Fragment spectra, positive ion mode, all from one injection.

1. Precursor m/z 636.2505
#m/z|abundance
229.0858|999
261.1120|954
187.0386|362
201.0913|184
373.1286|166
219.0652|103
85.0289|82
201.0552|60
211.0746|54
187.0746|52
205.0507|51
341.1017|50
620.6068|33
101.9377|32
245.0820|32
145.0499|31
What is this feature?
Unknown. It comes off at 274 s.

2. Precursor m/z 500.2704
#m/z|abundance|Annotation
171.1379|999|C10H19O2+
189.1484|526|C10H21O3+
153.1274|413|C10H17O+
133.0495|208|C5H9O4+
97.0289|169|C5H5O2+
145.0494|152|
85.0290|152|C4H5O2+
115.0391|137|C5H7O3+
73.0290|131|C3H5O2+
95.0860|120|C7H11+
135.1168|102|
127.0391|102|
163.0599|57|C6H11O5+
241.0707|50|C11H13O6+
303.1805|44|C15H27O6+ (C6H15NO6 lost)
81.0704|43|C6H9+
259.0809|43|C11H15O7+
113.0962|40|
285.1688|37|
69.0341|32|
What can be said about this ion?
Likely formula C21H38O12 ([M+NH4]+, ion C21H42NO12+). Confidence 0.98. It comes off at 275 s.

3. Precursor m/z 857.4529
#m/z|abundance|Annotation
383.2946|999|C26H39O2+
365.2833|786|C26H37O+
145.0495|663|
85.0290|407|C4H5O2+
133.0493|300|C5H9O4+
163.0598|253|C6H11O5+
97.0288|209|C5H5O2+
347.2732|196|C26H35+
127.0390|157|
325.2528|142|C23H33O+
515.3400|122|
177.1278|113|C12H17O+
73.0291|99|C3H5O2+
115.0392|98|C5H7O3+
259.0821|91|C11H15O7+
295.1043|85|
163.1117|84|C11H15O+
133.1013|75|
325.1134|68|C12H21O10+
497.3280|66|C31H45O5+
69.0342|66|C4H5O+
175.1476|63|
Best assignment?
Composition C43H69O17+; not identified further. Confidence 0.98. It comes off at 282 s.

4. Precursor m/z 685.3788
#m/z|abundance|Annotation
337.2522|999|C24H33O+
355.2625|488|C24H35O2+
295.2417|350|C22H31+
297.2211|183|C21H29O+
373.2737|156|C24H37O3+
201.1636|150|
391.2846|138|C24H39O4+
319.2419|128|C24H31+
85.0290|121|C4H5O2+
145.0496|119|
99.0807|116|C6H11O+
97.0289|105|C5H5O2+
133.0497|105|C5H9O4+
325.2521|98|C23H33O+
73.0291|87|C3H5O2+
115.0390|85|C5H7O3+
95.0859|83|C7H11+
185.1322|81|C14H17+
189.1634|74|C14H21+
145.1012|73|
293.2260|73|C22H29+
253.1943|72|C19H25+
Which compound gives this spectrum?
Likely formula C35H56O13 ([M+H]+, ion C35H57O13+). Likely class: Steroids and steroid derivatives. Confidence 0.98. It comes off at 285 s.

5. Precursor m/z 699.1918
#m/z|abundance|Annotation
105.0338|999|C7H5O+
483.1072|251|
267.0860|248|C13H15O6+
337.0702|230|C19H13O6+
429.0967|205|C25H17O7+
459.1066|200|C26H19O8+
549.1387|150|C29H25O11+ (C5H10O5 lost)
561.1395|150|C30H25O11+ (C4H10O5 lost)
603.1491|137|C32H27O12+ (C2H8O4 lost)
525.1181|117|
403.0806|113|C23H15O7+
543.1286|111|
579.1494|108|C30H27O12+ (C4H8O4 lost)
307.0601|91|C18H11O5+
249.0756|88|C13H13O5+
513.1183|86|
441.0968|84|C26H17O7+
361.0704|73|C21H13O6+
663.1692|72|C34H31O14+ (2 H2O lost)
391.0810|56|C22H15O7+
421.0928|52|C23H17O8+
189.0541|51|C11H9O3+
Best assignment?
Likely formula C34H34O16 ([M+H]+, ion C34H35O16+). Confidence 0.99. It comes off at 283 s.
Candidates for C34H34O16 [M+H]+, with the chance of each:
7% O=C(OC1C(c2c(O)c(C3OC(CO)C(O)C(O)C3O)c(O)c3c(=O)cc(-c4ccc(O)cc4)oc23)OC(CO)C(O)C1O)c1ccccc1 (in silico)
4% O=C(OC1C(c2c(O)c(C3OC(CO)C(O)C(O)C3O)c3oc(-c4ccc(O)cc4)cc(=O)c3c2O)OC(CO)C(O)C1O)c1ccccc1 (in silico)
89% none of these

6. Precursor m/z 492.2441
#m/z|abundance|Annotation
191.1428|999|C13H19O+
133.1011|895|
209.1533|773|C13H21O2+
173.1323|379|
151.1116|151|
163.1480|72|C12H19+
95.0859|62|
123.1169|54|
121.1013|43|
115.0755|36|
93.0702|34|C7H9+
71.0498|31|
Which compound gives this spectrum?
Level 3: related to the [M+NH4]+ ion of Salvionoside B, CC1=CC(=O)CC(C)(C)C1C=CC(C)OC1OC(CO)C(O)C(O)C1OC1OCC(O)(CO)C1O, with -C2H4 (-28.0313 Da). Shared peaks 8, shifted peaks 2. Formula C22H34O11, [M+NH4]+. The link is tentative. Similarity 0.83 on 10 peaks. It comes off at 287 s.

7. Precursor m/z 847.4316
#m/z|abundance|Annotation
337.2523|999|C24H33O+
145.0495|544|
391.2837|539|C24H39O4+
355.2626|535|C24H35O2+
85.0289|394|C4H5O2+
295.2416|394|C22H31+
133.0496|379|C5H9O4+
163.0600|243|C6H11O5+
297.2208|241|C21H29O+
127.0390|225|
97.0290|188|C5H5O2+
373.2722|178|
115.0391|173|C5H7O3+
73.0290|158|C3H5O2+
325.2522|151|C23H33O+
319.2421|127|C24H31+
201.1635|113|
99.0808|112|C6H11O+
259.0808|83|C11H15O7+
185.1322|81|C14H17+
295.1003|73|
293.2260|72|C22H29+
What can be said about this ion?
Composition C41H67O18+; not identified further. Likely class: Steroids and steroid derivatives. Confidence 0.97. It comes off at 280 s.

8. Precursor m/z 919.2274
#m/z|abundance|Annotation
163.0388|999|C9H7O3+
619.1435|148|C32H27O13+
325.0931|145|C15H17O8+
595.1435|97|C30H27O13+
637.1553|90|C32H29O14+
337.0700|84|C19H13O6+
499.1039|60|C28H19O9+
457.1112|59|
517.1122|50|C28H21O10+
661.1489|49|
313.0709|47|C17H13O6+
295.0599|41|C17H11O5+
439.1010|39|
475.1096|38|
379.0802|38|
799.1855|30|
Which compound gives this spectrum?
Likely formula C45H42O21 ([M+H]+, ion C45H43O21+). Likely class: Flavonoids. Confidence 0.96. It comes off at 279 s.

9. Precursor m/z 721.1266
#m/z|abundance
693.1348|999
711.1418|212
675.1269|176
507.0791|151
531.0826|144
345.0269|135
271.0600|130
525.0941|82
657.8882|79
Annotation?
No confident match or formula. It comes off at 279 s.

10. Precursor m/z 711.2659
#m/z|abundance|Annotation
163.0753|999|C10H11O2+
339.1218|516|C20H19O5+
153.0545|370|C8H9O3+
167.0703|330|C9H11O3+
131.0493|276|C9H7O+
137.0597|228|C8H9O2+
307.0961|210|C19H15O4+
187.0753|189|C12H11O2+
341.1386|139|C20H21O5+
351.1228|131|C21H19O5+
175.0756|122|C11H11O2+
199.0749|86|C13H11O2+
191.0701|85|C11H11O3+
321.1120|83|C20H17O4+
161.0592|82|C10H9O2+
179.0706|74|C10H11O3+
353.1398|65|C21H21O5+
309.1123|57|C19H17O4+
340.1292|48|
499.1745|48|C30H27O7+
147.0441|46|C9H7O2+
216.0769|44|
Annotation?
Composition C37H43O14+; not identified further. Confidence 0.95. It comes off at 290 s.

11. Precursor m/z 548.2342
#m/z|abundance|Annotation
145.0495|999|
123.0442|849|C7H7O2+
85.0289|714|C4H5O2+
127.0391|358|
85.0653|317|C5H9O+
163.0602|297|C6H11O5+
97.0288|170|C5H5O2+
105.0339|66|C7H5O+
229.1067|65|C11H17O5+
69.0341|55|C4H5O+
189.0916|51|C12H13O2+
109.0287|46|C6H5O2+
285.0963|46|C13H17O7+
91.0395|45|C3H7O3+
99.0446|34|
Identity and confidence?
Likely formula C24H34O13 ([M+NH4]+, ion C24H38NO13+). Likely class: Fatty Acyls. Confidence 0.99. It comes off at 290 s.

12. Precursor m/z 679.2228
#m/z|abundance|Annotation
57.0707|999|C4H9+
337.0700|823|C19H13O6+
247.1176|816|C11H19O6+
463.1424|751|
439.1445|634|C17H27O13+
85.0653|590|C5H9O+
583.1801|575|C30H31O12+ (C2H8O4 lost)
559.1816|527|C28H31O12+ (C4H8O4 lost)
541.1716|526|C28H29O11+ (C4H10O5 lost)
379.0810|510|C21H15O7+
529.1717|460|C27H29O11+ (C5H10O5 lost)
505.1553|443|C21H29O14+ (C11H10O2 lost)
307.0598|436|C18H11O5+
229.1075|419|C11H17O5+
409.1315|417|
391.0814|360|
643.1984|335|
523.1638|322|
325.0714|320|C18H13O6+
403.0833|312|
481.1158|271|
457.1103|267|
Identity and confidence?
Likely formula C32H38O16 ([M+H]+, ion C32H39O16+). Confidence 0.96. It comes off at 286 s.

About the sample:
Source: Thalictrum dioicum
Instrument: Orbitrap Fusion
Sample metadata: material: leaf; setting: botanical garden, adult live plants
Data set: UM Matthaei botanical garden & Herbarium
Tags: Plant peptides
